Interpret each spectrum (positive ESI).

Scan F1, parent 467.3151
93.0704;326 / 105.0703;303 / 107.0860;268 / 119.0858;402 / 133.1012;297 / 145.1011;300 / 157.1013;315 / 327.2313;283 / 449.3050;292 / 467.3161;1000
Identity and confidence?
Level 3: related to the [M+H-H2O]+ ion of Asiatic Acid, CC1CCC2(C(=O)O)CCC3(C)C(=CCC4C5(C)CC(O)C(O)C(C)(CO)C5CCC43C)C2C1C, with -H4 (-4.0313 Da). (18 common, 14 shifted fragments) Ion formula C30H43O4+. The formula is firmer than the structure. Energy setting: 27.5.
Fragment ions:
- 93.0704 C7H9+
- 105.0703 C8H9+
- 107.0860 C8H11+
- 119.0858 C9H11+
- 133.1012 C10H13+
- 145.1011 C11H13+
- 157.1013 C12H13+
- 449.3050 C30H41O3+
- 467.3161 C30H43O4+ (precursor)

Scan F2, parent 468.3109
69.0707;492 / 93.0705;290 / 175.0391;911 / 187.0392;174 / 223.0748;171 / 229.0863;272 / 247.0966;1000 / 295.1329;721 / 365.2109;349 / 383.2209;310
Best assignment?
Likely formula C29H38O4 ([M+NH4]+, ion C29H42NO4+). (p = 0.91). Energy setting: 27.5.
Fragment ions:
- 69.0707 C5H9+
- 93.0705 C7H9+
- 175.0391 C10H7O3+
- 187.0392 C11H7O3+
- 223.0748 C15H11O2+
- 229.0863 C14H13O3+
- 247.0966 C14H15O4+
- 295.1329 C19H19O3+
- 365.2109 C24H29O3+

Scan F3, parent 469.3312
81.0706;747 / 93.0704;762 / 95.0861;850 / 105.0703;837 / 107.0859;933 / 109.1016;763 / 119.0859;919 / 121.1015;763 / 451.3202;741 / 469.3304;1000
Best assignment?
Likely formula C30H44O4 ([M+H]+, ion C30H45O4+). Likely class: Prenol lipids. (p = 0.78). Energy setting: 27.5.
Structure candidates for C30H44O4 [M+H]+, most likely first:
- CC1(C(=O)O)CCC2(C)CCC3(C)C(=C2C1)CC(=O)C1C2(C)CCC(=O)C(C)(C)C2CCC13C: 0.08
- CC1(C)CCC23CCC4(C)C(CCC5C6(C)CC(=O)C(=O)C(C)(C)C6CCC54C)C2C1OC3=O: 0.03
- something else: 0.89
Fragment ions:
- 81.0706 C6H9+
- 93.0704 C7H9+
- 95.0861 C7H11+
- 105.0703 C8H9+
- 107.0859 C8H11+
- 109.1016 C8H13+
- 119.0859 C9H11+
- 121.1015 C9H13+
- 451.3202 C30H43O3+
- 469.3304 C30H45O4+ (precursor)

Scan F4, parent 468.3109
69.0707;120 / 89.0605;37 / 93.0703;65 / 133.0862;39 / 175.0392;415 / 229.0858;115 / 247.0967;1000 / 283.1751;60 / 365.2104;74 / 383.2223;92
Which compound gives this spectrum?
Likely formula C29H38O4 ([M+NH4]+, ion C29H42NO4+). (p = 0.95). Energy setting: 27.5.
Fragment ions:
- 69.0707 C5H9+
- 93.0703 C7H9+
- 175.0392 C10H7O3+
- 229.0858 C14H13O3+
- 247.0967 C14H15O4+
- 383.2223 C24H31O4+

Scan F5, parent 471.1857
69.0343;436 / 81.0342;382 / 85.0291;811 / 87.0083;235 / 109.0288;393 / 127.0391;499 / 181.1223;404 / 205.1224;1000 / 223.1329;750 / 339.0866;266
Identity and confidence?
Ion formula C22H31O11+; adduct and structure open. (p = 0.99). Energy setting: 27.5.
Fragment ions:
- 69.0343 C4H5O+
- 81.0342 C5H5O+
- 85.0291 C4H5O2+
- 87.0083 C3H3O3+
- 109.0288 C6H5O2+
- 127.0391 C6H7O3+
- 181.1223 C11H17O2+
- 205.1224 C13H17O2+
- 223.1329 C13H19O3+
- 339.0866 C19H15O6+

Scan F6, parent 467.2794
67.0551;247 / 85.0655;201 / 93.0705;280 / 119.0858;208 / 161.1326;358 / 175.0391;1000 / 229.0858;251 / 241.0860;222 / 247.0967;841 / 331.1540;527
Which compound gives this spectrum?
Best ion formula, uncertain: C29H39O5+. (p = 0.78). Energy setting: 27.5.
Fragment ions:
- 67.0551 C5H7+
- 85.0655 C5H9O+
- 93.0705 C7H9+
- 119.0858 C9H11+
- 161.1326 C12H17+
- 175.0391 C10H7O3+
- 229.0858 C14H13O3+
- 241.0860 C15H13O3+
- 247.0967 C14H15O4+
- 331.1540 C19H23O5+

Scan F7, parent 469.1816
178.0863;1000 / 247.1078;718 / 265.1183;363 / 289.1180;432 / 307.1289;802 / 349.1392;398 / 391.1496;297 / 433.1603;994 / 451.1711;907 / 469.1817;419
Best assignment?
Likely formula C21H28N2O10 ([M+H]+, ion C21H29N2O10+). (p = 0.73). Energy setting: 27.5.
Fragment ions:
- 178.0863 C10H12NO2+
- 247.1078 C13H15N2O3+
- 265.1183 C13H17N2O4+
- 289.1180 C15H17N2O4+
- 307.1289 C15H19N2O5+
- 349.1392 C17H21N2O6+
- 391.1496 C19H23N2O7+
- 433.1603 C21H25N2O8+
- 451.1711 C21H27N2O9+
- 469.1817 C21H29N2O10+ (precursor)

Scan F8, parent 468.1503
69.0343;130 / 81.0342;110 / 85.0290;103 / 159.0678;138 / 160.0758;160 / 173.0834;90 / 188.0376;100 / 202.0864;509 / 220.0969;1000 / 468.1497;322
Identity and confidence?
Best ion formula, uncertain: C21H26NO11+. (p = 0.73). Energy setting: 27.5.
Fragment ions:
- 69.0343 C4H5O+
- 81.0342 C5H5O+
- 85.0290 C4H5O2+
- 159.0678 C10H9NO+•
- 160.0758 C10H10NO+
- 202.0864 C12H12NO2+
- 220.0969 C12H14NO3+
- 468.1497 C21H26NO11+ (precursor)

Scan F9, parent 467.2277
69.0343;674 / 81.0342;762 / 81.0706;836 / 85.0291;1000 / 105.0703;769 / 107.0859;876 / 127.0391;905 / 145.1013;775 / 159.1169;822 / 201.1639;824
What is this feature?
Ion formula C24H35O9+; adduct and structure open. (p = 0.93). Energy setting: 27.5.
Fragment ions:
- 69.0343 C4H5O+
- 81.0342 C5H5O+
- 81.0706 C6H9+
- 85.0291 C4H5O2+
- 105.0703 C8H9+
- 107.0859 C8H11+
- 127.0391 C6H7O3+
- 145.1013 C11H13+
- 159.1169 C12H15+
- 201.1639 C15H21+

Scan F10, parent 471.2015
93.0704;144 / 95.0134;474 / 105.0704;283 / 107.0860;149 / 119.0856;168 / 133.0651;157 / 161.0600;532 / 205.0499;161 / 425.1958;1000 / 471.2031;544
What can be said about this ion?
[M+H]+ of C26H30O8. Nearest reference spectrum Limonin, CC1(C)OC2CC(=O)OCC23C1CC(=O)C1(C)C3CCC2(C)C(c3ccoc3)OC(=O)C3OC321; the fit is partial, so an isomer is as likely. Belongs to Lipids and lipid-like molecules / Prenol lipids. Energy setting: 27.5.
Fragment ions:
- 93.0704 C7H9+
- 95.0134 C5H3O2+
- 105.0704 C8H9+
- 107.0860 C8H11+
- 119.0856 C9H11+
- 133.0651 C9H9O+
- 161.0600 C10H9O2+
- 205.0499 C11H9O4+
- 425.1958 C25H29O6+
- 471.2031 C26H31O8+ (precursor)

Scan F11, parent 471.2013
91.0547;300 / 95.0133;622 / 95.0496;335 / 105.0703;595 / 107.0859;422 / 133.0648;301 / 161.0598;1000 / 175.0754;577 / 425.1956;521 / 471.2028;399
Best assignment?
Tentative: Limonin (C26H30O8, [M+H]+), CC1(C)OC2CC(=O)OCC23C1CC(=O)C1(C)C3CCC2(C)C(c3ccoc3)OC(=O)C3OC321, or a close isomer. Belongs to Lipids and lipid-like molecules / Prenol lipids. Energy setting: 27.5.
Fragment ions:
- 91.0547 C7H7+
- 95.0133 C5H3O2+
- 95.0496 C6H7O+
- 105.0703 C8H9+
- 107.0859 C8H11+
- 133.0648 C9H9O+
- 161.0598 C10H9O2+
- 175.0754 C11H11O2+
- 425.1956 C25H29O6+
- 471.2028 C26H31O8+ (precursor)

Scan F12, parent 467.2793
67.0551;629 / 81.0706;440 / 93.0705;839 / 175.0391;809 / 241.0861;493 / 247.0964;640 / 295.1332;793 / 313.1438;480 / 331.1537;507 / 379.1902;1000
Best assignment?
Ion formula C29H39O5+; adduct and structure open. (p = 0.94). Energy setting: 27.5.
Fragment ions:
- 67.0551 C5H7+
- 81.0706 C6H9+
- 93.0705 C7H9+
- 175.0391 C10H7O3+
- 241.0861 C15H13O3+
- 247.0964 C14H15O4+
- 295.1332 C19H19O3+
- 313.1438 C19H21O4+
- 331.1537 C19H23O5+
- 379.1902 C24H27O4+

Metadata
Organism listed for the study: Citrus trifoliata
Instrument: Q Exactive
Study: Reference metabolome of Citrus trifoliata, several tissues, redundant spectra removed
